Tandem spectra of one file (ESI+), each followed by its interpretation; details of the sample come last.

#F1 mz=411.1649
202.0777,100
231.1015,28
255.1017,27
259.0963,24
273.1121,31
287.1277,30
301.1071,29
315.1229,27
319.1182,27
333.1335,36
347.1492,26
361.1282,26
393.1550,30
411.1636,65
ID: Composition C20H27O9+; not identified further. It comes off at 5.4 min.
Peak formulas, by exact mass: m/z 231.1015 C14H15O3+ | m/z 259.0963 C15H15O4+ | m/z 273.1121 C16H17O4+ | m/z 287.1277 C17H19O4+ | m/z 301.1071 C17H17O5+ | m/z 315.1229 C18H19O5+ (loss of C2H8O4) | m/z 319.1182 C17H19O6+ (loss of C3H8O3) | m/z 333.1335 C18H21O6+ (loss of C2H6O3) | m/z 347.1492 C19H23O6+ (loss of CH2O2 + H2O) | m/z 361.1282 C19H21O7+ (loss of CH6O2) | m/z 393.1550 C20H25O8+ (loss of H2O) | m/z 411.1636 C20H27O9+ precursor

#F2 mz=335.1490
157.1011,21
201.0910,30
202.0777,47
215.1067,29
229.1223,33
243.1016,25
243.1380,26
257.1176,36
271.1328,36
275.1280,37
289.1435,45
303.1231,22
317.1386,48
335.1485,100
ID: Composition C18H23O6+; not identified further. It comes off at 5.4 min.
Peak formulas, by exact mass: m/z 157.1011 C12H13+ | m/z 201.0910 C13H13O2+ | m/z 215.1067 C14H15O2+ | m/z 229.1223 C15H17O2+ | m/z 243.1016 C15H15O3+ (loss of C3H8O3) | m/z 243.1380 C16H19O2+ (loss of C2H4O4) | m/z 257.1176 C16H17O3+ (loss of C2H6O3) | m/z 271.1328 C17H19O3+ (loss of CH2O2 + H2O) | m/z 275.1280 C16H19O4+ (loss of C2H4O2) | m/z 289.1435 C17H21O4+ (loss of CH2O2) | m/z 303.1231 C17H19O5+ (loss of CH4O) | m/z 317.1386 C18H21O5+ (loss of H2O) | m/z 335.1485 C18H23O6+ precursor

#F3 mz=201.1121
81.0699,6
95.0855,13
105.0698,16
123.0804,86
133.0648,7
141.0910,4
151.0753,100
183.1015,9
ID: Composition C10H17O4+; not identified further. It comes off at 5.4 min.
Peak formulas, by exact mass: m/z 81.0699 C6H9+ | m/z 95.0855 C7H11+ | m/z 105.0698 C8H9+ (loss of C2H8O4) | m/z 133.0648 C9H9O+ (loss of CH8O3) | m/z 141.0910 C8H13O2+ (loss of C2H4O2) | m/z 151.0753 C9H11O2+ (loss of CH6O2) | m/z 183.1015 C10H15O3+ (loss of H2O)

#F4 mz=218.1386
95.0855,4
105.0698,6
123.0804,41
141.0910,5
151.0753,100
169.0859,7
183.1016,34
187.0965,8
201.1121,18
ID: Composition C10H20NO4+; not identified further. It comes off at 5.5 min.
Peak formulas, by exact mass: m/z 95.0855 C7H11+ | m/z 105.0698 C8H9+ | m/z 141.0910 C8H13O2+ (loss of C2H7NO2) | m/z 151.0753 C9H11O2+ (loss of CH9NO2) | m/z 169.0859 C9H13O3+ (loss of CH7NO) | m/z 183.1016 C10H15O3+ (loss of H2O + NH3) | m/z 187.0965 C9H15O4+ (loss of CH5N) | m/z 201.1121 C10H17O4+ (loss of NH3)

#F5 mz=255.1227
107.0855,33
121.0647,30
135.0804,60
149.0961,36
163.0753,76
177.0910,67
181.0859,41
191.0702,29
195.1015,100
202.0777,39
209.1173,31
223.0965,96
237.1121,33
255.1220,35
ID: C13H19O5+; most likely C13H18O5 as [M+H]+. No structure assigned. It comes off at 5.5 min.
Peak formulas, by exact mass: m/z 107.0855 C8H11+ | m/z 121.0647 C8H9O+ | m/z 135.0804 C9H11O+ | m/z 149.0961 C10H13O+ | m/z 163.0753 C10H11O2+ (loss of C3H8O3) | m/z 177.0910 C11H13O2+ (loss of C2H6O3) | m/z 181.0859 C10H13O3+ (loss of C3H6O2) | m/z 191.0702 C11H11O3+ (loss of C2H8O2) | m/z 195.1015 C11H15O3+ (loss of C2H4O2) | m/z 209.1173 C12H17O3+ (loss of CH2O2) | m/z 223.0965 C12H15O4+ (loss of CH4O) | m/z 237.1121 C13H17O4+ (loss of H2O) | m/z 255.1220 C13H19O5+ precursor

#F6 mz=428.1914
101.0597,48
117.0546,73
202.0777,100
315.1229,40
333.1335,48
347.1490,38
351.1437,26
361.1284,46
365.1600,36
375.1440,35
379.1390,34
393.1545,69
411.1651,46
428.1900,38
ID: C20H30NO9+; most likely C20H26O9 as [M+NH4]+. No structure assigned. It comes off at 5.5 min.
Peak formulas, by exact mass: m/z 101.0597 C5H9O2+ | m/z 117.0546 C5H9O3+ | m/z 315.1229 C18H19O5+ | m/z 333.1335 C18H21O6+ (loss of C2H9NO3) | m/z 347.1490 C19H23O6+ (loss of CH7NO3) | m/z 351.1437 C18H23O7+ (loss of C2H7NO2) | m/z 361.1284 C19H21O7+ (loss of CH9NO2) | m/z 365.1600 C19H25O7+ (loss of CH5NO2) | m/z 375.1440 C20H23O7+ (loss of 2 H2O + NH3) | m/z 379.1390 C19H23O8+ (loss of CH7NO) | m/z 393.1545 C20H25O8+ (loss of H2O + NH3) | m/z 411.1651 C20H27O9+ (loss of NH3) | m/z 428.1900 C20H30NO9+ precursor

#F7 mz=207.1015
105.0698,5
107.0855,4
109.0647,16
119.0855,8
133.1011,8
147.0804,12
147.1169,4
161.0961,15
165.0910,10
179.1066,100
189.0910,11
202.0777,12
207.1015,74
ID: Composition C12H15O3+; not identified further. It comes off at 5.6 min.
Peak formulas, by exact mass: m/z 105.0698 C8H9+ | m/z 107.0855 C8H11+ | m/z 109.0647 C7H9O+ (loss of C5H6O2) | m/z 119.0855 C9H11+ (loss of C3H4O3) | m/z 133.1011 C10H13+ (loss of C2H2O3) | m/z 147.0804 C10H11O+ (loss of C2H4O2) | m/z 161.0961 C11H13O+ (loss of CH2O2) | m/z 165.0910 C10H13O2+ (loss of C2H2O) | m/z 179.1066 C11H15O2+ (loss of CO) | m/z 189.0910 C12H13O2+ (loss of H2O) | m/z 207.1015 C12H15O3+ precursor

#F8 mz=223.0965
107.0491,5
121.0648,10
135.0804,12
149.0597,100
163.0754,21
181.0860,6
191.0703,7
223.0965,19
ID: Composition C12H15O4+; not identified further. It comes off at 5.6 min.
Peak formulas, by exact mass: m/z 107.0491 C7H7O+ | m/z 121.0648 C8H9O+ | m/z 135.0804 C9H11O+ (loss of C3H4O3) | m/z 149.0597 C9H9O2+ (loss of C3H6O2) | m/z 163.0754 C10H11O2+ (loss of C2H4O2) | m/z 181.0860 C10H13O3+ (loss of C2H2O) | m/z 191.0703 C11H11O3+ (loss of CH4O) | m/z 223.0965 C12H15O4+ precursor

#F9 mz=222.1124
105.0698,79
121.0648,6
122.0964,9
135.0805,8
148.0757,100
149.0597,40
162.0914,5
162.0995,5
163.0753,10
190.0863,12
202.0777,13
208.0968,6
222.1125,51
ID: C12H16NO3+; most likely C12H15NO3 as [M+H]+. No structure assigned. It comes off at 5.6 min.
Peak formulas, by exact mass: m/z 105.0698 C8H9+ | m/z 121.0648 C8H9O+ | m/z 122.0964 C8H12N+ | m/z 135.0805 C9H11O+ (loss of C3H5NO2) | m/z 148.0757 C9H10NO+ (loss of C3H6O2) | m/z 149.0597 C9H9O2+ (loss of C3H7NO) | m/z 162.0914 C10H12NO+ (loss of C2H4O2) | m/z 163.0753 C10H11O2+ (loss of C2H5NO) | m/z 190.0863 C11H12NO2+ (loss of CH4O) | m/z 208.0968 C11H14NO3+ (loss of CH2) | m/z 222.1125 C12H16NO3+ precursor

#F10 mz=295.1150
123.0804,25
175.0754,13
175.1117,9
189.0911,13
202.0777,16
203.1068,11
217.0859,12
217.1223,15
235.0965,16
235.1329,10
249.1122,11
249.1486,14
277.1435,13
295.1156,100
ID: Composition C13H20NaO6+; not identified further. This ion alone may not settle the call. It comes off at 5.6 min.
Peak formulas, by exact mass: m/z 175.0754 C11H11O2+ | m/z 175.1117 C12H15O+ | m/z 189.0911 C12H13O2+ | m/z 203.1068 C13H15O2+ (loss of H5NaO4) | m/z 217.0859 C13H13O3+ (loss of H7NaO3) | m/z 235.0965 C13H15O4+ (loss of H5NaO2) | m/z 295.1156 C13H20NaO6+ precursor

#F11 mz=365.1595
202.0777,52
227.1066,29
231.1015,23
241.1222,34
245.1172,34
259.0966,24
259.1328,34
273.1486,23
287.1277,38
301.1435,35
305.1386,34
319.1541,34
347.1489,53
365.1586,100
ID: Composition C19H25O7+; not identified further. It comes off at 5.6 min.
Peak formulas, by exact mass: m/z 227.1066 C15H15O2+ | m/z 231.1015 C14H15O3+ | m/z 241.1222 C16H17O2+ | m/z 245.1172 C15H17O3+ | m/z 259.0966 C15H15O4+ | m/z 259.1328 C16H19O3+ | m/z 273.1486 C17H21O3+ (loss of C2H4O4) | m/z 287.1277 C17H19O4+ (loss of C2H6O3) | m/z 301.1435 C18H21O4+ (loss of CH2O2 + H2O) | m/z 305.1386 C17H21O5+ (loss of C2H4O2) | m/z 319.1541 C18H23O5+ (loss of CH2O2) | m/z 347.1489 C19H23O6+ (loss of H2O) | m/z 365.1586 C19H25O7+ precursor

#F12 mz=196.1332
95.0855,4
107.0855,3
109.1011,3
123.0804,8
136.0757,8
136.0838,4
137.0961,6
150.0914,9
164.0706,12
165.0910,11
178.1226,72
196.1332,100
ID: Composition C11H18NO2+; not identified further. It comes off at 5.6 min.
Peak formulas, by exact mass: m/z 95.0855 C7H11+ | m/z 107.0855 C8H11+ (loss of C3H7NO2) | m/z 109.1011 C8H13+ (loss of C3H5NO2) | m/z 136.0757 C8H10NO+ (loss of C3H8O) | m/z 137.0961 C9H13O+ (loss of C2H5NO) | m/z 150.0914 C9H12NO+ (loss of C2H6O) | m/z 165.0910 C10H13O2+ (loss of CH5N) | m/z 178.1226 C11H16NO+ (loss of H2O) | m/z 196.1332 C11H18NO2+ precursor

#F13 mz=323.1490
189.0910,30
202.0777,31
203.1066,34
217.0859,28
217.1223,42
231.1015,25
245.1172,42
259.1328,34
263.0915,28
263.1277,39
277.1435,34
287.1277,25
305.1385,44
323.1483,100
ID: Composition C17H23O6+; not identified further. It comes off at 5.7 min.
Peak formulas, by exact mass: m/z 189.0910 C12H13O2+ | m/z 203.1066 C13H15O2+ | m/z 217.0859 C13H13O3+ | m/z 217.1223 C14H17O2+ | m/z 231.1015 C14H15O3+ (loss of C3H8O3) | m/z 245.1172 C15H17O3+ (loss of C2H6O3) | m/z 259.1328 C16H19O3+ (loss of CH2O2 + H2O) | m/z 263.0915 C14H15O5+ (loss of C3H8O) | m/z 263.1277 C15H19O4+ (loss of C2H4O2) | m/z 277.1435 C16H21O4+ (loss of CH2O2) | m/z 287.1277 C17H19O4+ (loss of 2 H2O) | m/z 305.1385 C17H21O5+ (loss of H2O) | m/z 323.1483 C17H23O6+ precursor

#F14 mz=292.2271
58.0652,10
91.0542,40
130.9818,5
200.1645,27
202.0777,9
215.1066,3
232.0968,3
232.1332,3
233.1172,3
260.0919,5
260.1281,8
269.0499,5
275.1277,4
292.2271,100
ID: C18H30NO2+; most likely C18H30NO2 as [M]+. No structure assigned. It comes off at 5.7 min.
Peak formulas, by exact mass: m/z 58.0652 C3H8N+ | m/z 91.0542 C7H7+ | m/z 200.1645 C11H22NO2+ (loss of C7H8) | m/z 292.2271 C18H30NO2+ precursor
Candidates for C18H30NO2 [M]+, with the chance of each: C[N+](C)(CCCCCCCCC(=O)O)Cc1ccccc1 (in silico) (0.16) | something else (0.84)

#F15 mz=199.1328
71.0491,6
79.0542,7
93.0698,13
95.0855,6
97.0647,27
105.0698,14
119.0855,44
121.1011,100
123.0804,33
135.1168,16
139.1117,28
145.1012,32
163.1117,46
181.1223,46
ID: C11H19O3+; most likely C11H18O3 as [M+H]+. No structure assigned. It comes off at 5.7 min.
Peak formulas, by exact mass: m/z 71.0491 C4H7O+ | m/z 79.0542 C6H7+ | m/z 93.0698 C7H9+ | m/z 95.0855 C7H11+ | m/z 97.0647 C6H9O+ | m/z 105.0698 C8H9+ (loss of C3H10O3) | m/z 119.0855 C9H11+ (loss of C2H8O3) | m/z 135.1168 C10H15+ (loss of CH2O2 + H2O) | m/z 139.1117 C9H15O+ (loss of C2H4O2) | m/z 145.1012 C11H13+ (loss of 3 H2O) | m/z 163.1117 C11H15O+ (loss of 2 H2O) | m/z 181.1223 C11H17O2+ (loss of H2O)

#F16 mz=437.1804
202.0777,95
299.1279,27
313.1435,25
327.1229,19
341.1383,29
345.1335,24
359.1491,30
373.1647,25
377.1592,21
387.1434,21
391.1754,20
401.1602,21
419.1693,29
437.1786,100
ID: C22H29O9+; most likely C22H28O9 as [M+H]+. No structure assigned. It comes off at 5.7 min.
Peak formulas, by exact mass: m/z 299.1279 C18H19O4+ | m/z 313.1435 C19H21O4+ | m/z 327.1229 C19H19O5+ | m/z 341.1383 C20H21O5+ (loss of C2H8O4) | m/z 345.1335 C19H21O6+ (loss of C3H8O3) | m/z 359.1491 C20H23O6+ (loss of C2H6O3) | m/z 373.1647 C21H25O6+ (loss of CH2O2 + H2O) | m/z 377.1592 C20H25O7+ (loss of C2H4O2) | m/z 387.1434 C21H23O7+ (loss of CH6O2) | m/z 391.1754 C21H27O7+ (loss of CH2O2) | m/z 401.1602 C22H25O7+ (loss of 2 H2O) | m/z 419.1693 C22H27O8+ (loss of H2O) | m/z 437.1786 C22H29O9+ precursor

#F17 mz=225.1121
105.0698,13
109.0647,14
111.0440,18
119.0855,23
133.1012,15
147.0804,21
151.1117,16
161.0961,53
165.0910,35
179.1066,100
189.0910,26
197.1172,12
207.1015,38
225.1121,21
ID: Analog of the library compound (CC(C(=O)O)=C1CCC2(C)CCC(O)C(C)C2C1=O); mass difference -42.0470, -C3H6. (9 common, 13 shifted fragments) Likely C12H16O4, observed as [M+H]+. The scaffold is a hypothesis. It comes off at 5.7 min.
Peak formulas, by exact mass: m/z 105.0698 C8H9+ | m/z 109.0647 C7H9O+ | m/z 119.0855 C9H11+ | m/z 133.1012 C10H13+ (loss of C2H4O4) | m/z 147.0804 C10H11O+ (loss of C2H6O3) | m/z 151.1117 C10H15O+ (loss of C2H2O3) | m/z 161.0961 C11H13O+ (loss of CH2O2 + H2O) | m/z 165.0910 C10H13O2+ (loss of C2H4O2) | m/z 179.1066 C11H15O2+ (loss of CH2O2) | m/z 189.0910 C12H13O2+ (loss of 2 H2O) | m/z 207.1015 C12H15O3+ (loss of H2O) | m/z 225.1121 C12H17O4+ precursor

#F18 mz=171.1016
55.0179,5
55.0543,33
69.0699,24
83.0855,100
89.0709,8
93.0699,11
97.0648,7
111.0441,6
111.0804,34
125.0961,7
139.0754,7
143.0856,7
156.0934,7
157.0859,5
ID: Composition C9H15O3+; not identified further. It comes off at 5.7 min.
Peak formulas, by exact mass: m/z 55.0179 C3H3O+ | m/z 55.0543 C4H7+ | m/z 69.0699 C5H9+ | m/z 83.0855 C6H11+ (loss of C3H4O3) | m/z 93.0699 C7H9+ (loss of C2H6O3) | m/z 97.0648 C6H9O+ (loss of C3H6O2) | m/z 111.0441 C6H7O2+ (loss of C3H8O) | m/z 111.0804 C7H11O+ (loss of C2H4O2) | m/z 125.0961 C8H13O+ (loss of CH2O2) | m/z 139.0754 C8H11O2+ (loss of CH4O) | m/z 157.0859 C8H13O3+ (loss of CH2)

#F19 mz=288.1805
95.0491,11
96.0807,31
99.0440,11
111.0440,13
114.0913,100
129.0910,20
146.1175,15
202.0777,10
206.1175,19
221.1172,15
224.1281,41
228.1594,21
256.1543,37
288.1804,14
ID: C14H26NO5+; most likely C14H25NO5 as [M+H]+. No structure assigned. Likely class: Fatty Acyls. It comes off at 5.7 min.
Peak formulas, by exact mass: m/z 95.0491 C6H7O+ | m/z 96.0807 C6H10N+ | m/z 99.0440 C5H7O2+ | m/z 111.0440 C6H7O2+ | m/z 114.0913 C6H12NO+ | m/z 129.0910 C7H13O2+ | m/z 146.1175 C7H16NO2+ | m/z 206.1175 C12H16NO2+ (loss of C2H10O3) | m/z 221.1172 C13H17O3+ (loss of CH9NO2) | m/z 224.1281 C12H18NO3+ (loss of C2H8O2) | m/z 228.1594 C12H22NO3+ (loss of C2H4O2) | m/z 256.1543 C13H22NO4+ (loss of CH4O) | m/z 288.1804 C14H26NO5+ precursor
Candidates for C14H25NO5 [M+H]+, with the chance of each: COC(=O)CCCCCNC(=O)CCCCCC(=O)O (in silico) (0.10) | COC(=O)CCCCCNC(=O)CCCCC(=O)OC (in silico) (0.05) | something else (0.85)

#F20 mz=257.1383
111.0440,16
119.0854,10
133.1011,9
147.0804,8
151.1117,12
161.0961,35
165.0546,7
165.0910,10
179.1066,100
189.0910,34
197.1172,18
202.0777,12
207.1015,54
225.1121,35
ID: C13H21O5+; most likely C13H20O5 as [M+H]+. No structure assigned. It comes off at 5.7 min.
Peak formulas, by exact mass: m/z 111.0440 C6H7O2+ | m/z 119.0854 C9H11+ | m/z 133.1011 C10H13+ | m/z 147.0804 C10H11O+ | m/z 151.1117 C10H15O+ | m/z 161.0961 C11H13O+ (loss of C2H8O4) | m/z 165.0910 C10H13O2+ (loss of C3H8O3) | m/z 179.1066 C11H15O2+ (loss of C2H6O3) | m/z 189.0910 C12H13O2+ (loss of CH8O3) | m/z 197.1172 C11H17O3+ (loss of C2H4O2) | m/z 207.1015 C12H15O3+ (loss of CH6O2) | m/z 225.1121 C12H17O4+ (loss of CH4O)

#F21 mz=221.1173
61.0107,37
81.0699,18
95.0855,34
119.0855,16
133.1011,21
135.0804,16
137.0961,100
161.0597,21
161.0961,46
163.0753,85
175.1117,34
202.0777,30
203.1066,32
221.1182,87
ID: Composition C13H17O3+; not identified further. It comes off at 5.8 min.
Peak formulas, by exact mass: m/z 81.0699 C6H9+ | m/z 95.0855 C7H11+ | m/z 119.0855 C9H11+ | m/z 133.1011 C10H13+ (loss of C3H4O3) | m/z 135.0804 C9H11O+ (loss of C4H6O2) | m/z 137.0961 C9H13O+ (loss of C4H4O2) | m/z 161.0597 C10H9O2+ (loss of C3H8O) | m/z 161.0961 C11H13O+ (loss of C2H4O2) | m/z 163.0753 C10H11O2+ (loss of C3H6O) | m/z 175.1117 C12H15O+ (loss of CH2O2) | m/z 203.1066 C13H15O2+ (loss of H2O) | m/z 221.1182 C13H17O3+ precursor

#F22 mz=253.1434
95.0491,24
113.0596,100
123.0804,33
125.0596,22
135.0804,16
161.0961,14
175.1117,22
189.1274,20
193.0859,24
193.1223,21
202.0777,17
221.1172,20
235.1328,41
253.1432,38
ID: Composition C14H21O4+; not identified further. It comes off at 5.8 min.
Peak formulas, by exact mass: m/z 95.0491 C6H7O+ | m/z 113.0596 C6H9O2+ | m/z 125.0596 C7H9O2+ | m/z 135.0804 C9H11O+ | m/z 161.0961 C11H13O+ (loss of C3H8O3) | m/z 175.1117 C12H15O+ (loss of C2H6O3) | m/z 189.1274 C13H17O+ (loss of CH2O2 + H2O) | m/z 193.0859 C11H13O3+ (loss of C3H8O) | m/z 193.1223 C12H17O2+ (loss of C2H4O2) | m/z 221.1172 C13H17O3+ (loss of CH4O) | m/z 235.1328 C14H19O3+ (loss of H2O) | m/z 253.1432 C14H21O4+ precursor

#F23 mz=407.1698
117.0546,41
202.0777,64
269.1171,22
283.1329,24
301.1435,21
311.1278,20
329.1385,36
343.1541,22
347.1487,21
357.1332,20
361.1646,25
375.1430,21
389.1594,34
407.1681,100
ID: C21H27O8+; most likely C21H26O8 as [M+H]+. No structure assigned. It comes off at 5.8 min.
Peak formulas, by exact mass: m/z 117.0546 C5H9O3+ | m/z 269.1171 C17H17O3+ | m/z 283.1329 C18H19O3+ | m/z 301.1435 C18H21O4+ | m/z 311.1278 C19H19O4+ (loss of C2H8O4) | m/z 329.1385 C19H21O5+ (loss of C2H6O3) | m/z 343.1541 C20H23O5+ (loss of CH2O2 + H2O) | m/z 347.1487 C19H23O6+ (loss of C2H4O2) | m/z 357.1332 C20H21O6+ (loss of CH6O2) | m/z 361.1646 C20H25O6+ (loss of CH2O2) | m/z 375.1430 C20H23O7+ (loss of CH4O) | m/z 389.1594 C21H25O7+ (loss of H2O) | m/z 407.1681 C21H27O8+ precursor

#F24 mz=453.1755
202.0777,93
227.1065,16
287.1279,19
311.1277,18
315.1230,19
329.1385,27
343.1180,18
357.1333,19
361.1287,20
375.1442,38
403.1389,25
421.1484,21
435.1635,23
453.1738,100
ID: Composition C22H29O10+; not identified further. It comes off at 5.8 min.
Peak formulas, by exact mass: m/z 227.1065 C15H15O2+ | m/z 287.1279 C17H19O4+ | m/z 311.1277 C19H19O4+ | m/z 315.1230 C18H19O5+ | m/z 329.1385 C19H21O5+ | m/z 343.1180 C19H19O6+ | m/z 357.1333 C20H21O6+ (loss of C2H8O4) | m/z 361.1287 C19H21O7+ (loss of C3H8O3) | m/z 375.1442 C20H23O7+ (loss of C2H6O3) | m/z 403.1389 C21H23O8+ (loss of CH6O2) | m/z 421.1484 C21H25O9+ (loss of CH4O) | m/z 435.1635 C22H27O9+ (loss of H2O) | m/z 453.1738 C22H29O10+ precursor

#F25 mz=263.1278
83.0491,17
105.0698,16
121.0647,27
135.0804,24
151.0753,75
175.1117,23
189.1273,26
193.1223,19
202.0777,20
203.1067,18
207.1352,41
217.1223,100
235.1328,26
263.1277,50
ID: Composition C15H19O4+; not identified further. It comes off at 5.9 min.
Peak formulas, by exact mass: m/z 83.0491 C5H7O+ | m/z 105.0698 C8H9+ | m/z 121.0647 C8H9O+ | m/z 135.0804 C9H11O+ | m/z 151.0753 C9H11O2+ | m/z 175.1117 C12H15O+ (loss of C3H4O3) | m/z 189.1273 C13H17O+ (loss of C2H2O3) | m/z 193.1223 C12H17O2+ (loss of C3H2O2) | m/z 203.1067 C13H15O2+ (loss of C2H4O2) | m/z 217.1223 C14H17O2+ (loss of CH2O2) | m/z 235.1328 C14H19O3+ (loss of CO) | m/z 263.1277 C15H19O4+ precursor

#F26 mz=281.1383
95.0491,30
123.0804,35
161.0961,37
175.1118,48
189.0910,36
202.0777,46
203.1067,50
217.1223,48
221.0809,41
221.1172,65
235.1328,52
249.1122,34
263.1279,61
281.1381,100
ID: Composition C15H21O5+; not identified further. It comes off at 5.9 min.
Peak formulas, by exact mass: m/z 95.0491 C6H7O+ | m/z 161.0961 C11H13O+ | m/z 175.1118 C12H15O+ | m/z 189.0910 C12H13O2+ (loss of C3H8O3) | m/z 203.1067 C13H15O2+ (loss of C2H6O3) | m/z 217.1223 C14H17O2+ (loss of CH2O2 + H2O) | m/z 221.0809 C12H13O4+ (loss of C3H8O) | m/z 221.1172 C13H17O3+ (loss of C2H4O2) | m/z 235.1328 C14H19O3+ (loss of CH2O2) | m/z 249.1122 C14H17O4+ (loss of CH4O) | m/z 263.1279 C15H19O4+ (loss of H2O) | m/z 281.1381 C15H21O5+ precursor

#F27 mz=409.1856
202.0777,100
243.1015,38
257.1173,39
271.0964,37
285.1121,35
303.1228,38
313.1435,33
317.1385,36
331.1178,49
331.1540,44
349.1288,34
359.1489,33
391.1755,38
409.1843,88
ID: C21H29O8+; most likely C21H28O8 as [M+H]+. No structure assigned. It comes off at 5.9 min.
Peak formulas, by exact mass: m/z 243.1015 C15H15O3+ | m/z 257.1173 C16H17O3+ | m/z 303.1228 C17H19O5+ | m/z 313.1435 C19H21O4+ (loss of C2H8O4) | m/z 317.1385 C18H21O5+ (loss of C3H8O3) | m/z 331.1178 C18H19O6+ (loss of C3H10O2) | m/z 331.1540 C19H23O5+ (loss of C2H6O3) | m/z 349.1288 C18H21O7+ (loss of C3H8O) | m/z 359.1489 C20H23O6+ (loss of CH6O2) | m/z 391.1755 C21H27O7+ (loss of H2O) | m/z 409.1843 C21H29O8+ precursor

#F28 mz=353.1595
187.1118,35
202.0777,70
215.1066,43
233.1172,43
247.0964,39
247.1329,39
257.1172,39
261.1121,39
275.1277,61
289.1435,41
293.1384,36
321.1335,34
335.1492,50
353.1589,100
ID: C18H25O7+; most likely C18H24O7 as [M+H]+. No structure assigned. It comes off at 5.9 min.
Peak formulas, by exact mass: m/z 187.1118 C13H15O+ | m/z 215.1066 C14H15O2+ | m/z 233.1172 C14H17O3+ | m/z 247.0964 C14H15O4+ | m/z 247.1329 C15H19O3+ | m/z 257.1172 C16H17O3+ (loss of C2H8O4) | m/z 261.1121 C15H17O4+ (loss of C3H8O3) | m/z 275.1277 C16H19O4+ (loss of C2H6O3) | m/z 289.1435 C17H21O4+ (loss of CH2O2 + H2O) | m/z 293.1384 C16H21O5+ (loss of C2H4O2) | m/z 321.1335 C17H21O6+ (loss of CH4O) | m/z 335.1492 C18H23O6+ (loss of H2O) | m/z 353.1589 C18H25O7+ precursor

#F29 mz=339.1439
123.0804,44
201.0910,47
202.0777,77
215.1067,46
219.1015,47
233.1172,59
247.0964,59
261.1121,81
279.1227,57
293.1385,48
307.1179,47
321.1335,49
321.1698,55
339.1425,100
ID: C17H23O7+; most likely C17H22O7 as [M+H]+. No structure assigned. It comes off at 5.9 min.
Peak formulas, by exact mass: m/z 201.0910 C13H13O2+ | m/z 215.1067 C14H15O2+ | m/z 219.1015 C13H15O3+ | m/z 233.1172 C14H17O3+ | m/z 247.0964 C14H15O4+ (loss of C3H8O3) | m/z 261.1121 C15H17O4+ (loss of C2H6O3) | m/z 279.1227 C15H19O5+ (loss of C2H4O2) | m/z 293.1385 C16H21O5+ (loss of CH2O2) | m/z 307.1179 C16H19O6+ (loss of CH4O) | m/z 321.1335 C17H21O6+ (loss of H2O) | m/z 339.1425 C17H23O7+ precursor

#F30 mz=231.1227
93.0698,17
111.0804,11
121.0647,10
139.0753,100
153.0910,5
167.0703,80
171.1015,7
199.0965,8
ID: C11H19O5+; most likely C11H18O5 as [M+H]+. No structure assigned. It comes off at 5.9 min.
Peak formulas, by exact mass: m/z 93.0698 C7H9+ | m/z 111.0804 C7H11O+ | m/z 121.0647 C8H9O+ | m/z 139.0753 C8H11O2+ (loss of C3H8O3) | m/z 153.0910 C9H13O2+ (loss of C2H6O3) | m/z 167.0703 C9H11O3+ (loss of C2H8O2) | m/z 171.1015 C9H15O3+ (loss of C2H4O2) | m/z 199.0965 C10H15O4+ (loss of CH4O)
Candidates for C11H18O5 [M+H]+, with the chance of each: dimethyl 4-oxononanedioate, COC(=O)CCCCC(=O)CCC(=O)OC (0.18) | something else (0.82)

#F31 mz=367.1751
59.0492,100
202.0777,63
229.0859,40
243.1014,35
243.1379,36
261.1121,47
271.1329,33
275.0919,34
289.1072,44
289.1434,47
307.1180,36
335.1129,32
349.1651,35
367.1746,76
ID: C19H27O7+; most likely C19H26O7 as [M+H]+. No structure assigned. It comes off at 5.9 min.
Peak formulas, by exact mass: m/z 59.0492 C3H7O+ | m/z 243.1379 C16H19O2+ | m/z 261.1121 C15H17O4+ | m/z 271.1329 C17H19O3+ (loss of C2H8O4) | m/z 289.1072 C16H17O5+ (loss of C3H10O2) | m/z 289.1434 C17H21O4+ (loss of C2H6O3) | m/z 307.1180 C16H19O6+ (loss of C3H8O) | m/z 349.1651 C19H25O6+ (loss of H2O) | m/z 367.1746 C19H27O7+ precursor

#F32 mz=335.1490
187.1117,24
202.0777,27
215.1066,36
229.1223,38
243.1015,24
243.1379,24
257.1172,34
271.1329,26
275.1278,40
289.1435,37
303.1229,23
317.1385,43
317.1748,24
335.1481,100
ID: Composition C18H23O6+; not identified further. Co-elutes with F28, which gives this ion as a fragment: possibly formed in the source. It comes off at 5.9 min.
Peak formulas, by exact mass: m/z 187.1117 C13H15O+ | m/z 215.1066 C14H15O2+ | m/z 229.1223 C15H17O2+ | m/z 243.1015 C15H15O3+ (loss of C3H8O3) | m/z 243.1379 C16H19O2+ (loss of C2H4O4) | m/z 257.1172 C16H17O3+ (loss of C2H6O3) | m/z 271.1329 C17H19O3+ (loss of CH2O2 + H2O) | m/z 275.1278 C16H19O4+ (loss of C2H4O2) | m/z 289.1435 C17H21O4+ (loss of CH2O2) | m/z 303.1229 C17H19O5+ (loss of CH4O) | m/z 317.1385 C18H21O5+ (loss of H2O) | m/z 335.1481 C18H23O6+ precursor

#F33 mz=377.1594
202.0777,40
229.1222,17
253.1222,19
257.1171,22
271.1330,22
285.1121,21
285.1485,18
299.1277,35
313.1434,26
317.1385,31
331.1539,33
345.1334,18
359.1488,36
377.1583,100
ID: Composition C20H25O7+; not identified further. It comes off at 6.0 min.
Peak formulas, by exact mass: m/z 229.1222 C15H17O2+ | m/z 253.1222 C17H17O2+ | m/z 257.1171 C16H17O3+ | m/z 271.1330 C17H19O3+ | m/z 285.1121 C17H17O4+ (loss of C3H8O3) | m/z 285.1485 C18H21O3+ (loss of C2H4O4) | m/z 299.1277 C18H19O4+ (loss of C2H6O3) | m/z 313.1434 C19H21O4+ (loss of CH2O2 + H2O) | m/z 317.1385 C18H21O5+ (loss of C2H4O2) | m/z 331.1539 C19H23O5+ (loss of CH2O2) | m/z 345.1334 C19H21O6+ (loss of CH4O) | m/z 359.1488 C20H23O6+ (loss of H2O) | m/z 377.1583 C20H25O7+ precursor

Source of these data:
Mass spectrometer: Orbitrap Exploris 120
Preparation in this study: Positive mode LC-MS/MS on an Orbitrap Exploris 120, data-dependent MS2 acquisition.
Study design: Interlaboratory LC-MS comparison of marine dissolved organic matter and algal extracts. Samples include an algal extract, a marine DOM sample, and mixtures of the two at different ratios, measured in triplicate with blanks and QC.
Sample metadata: material: algal extract mixed with marine dissolved organic matter; method: positive mode, MS2, Orbitrap Exploris 120
Title: DOM Interlab LCMS Study - Lab 19
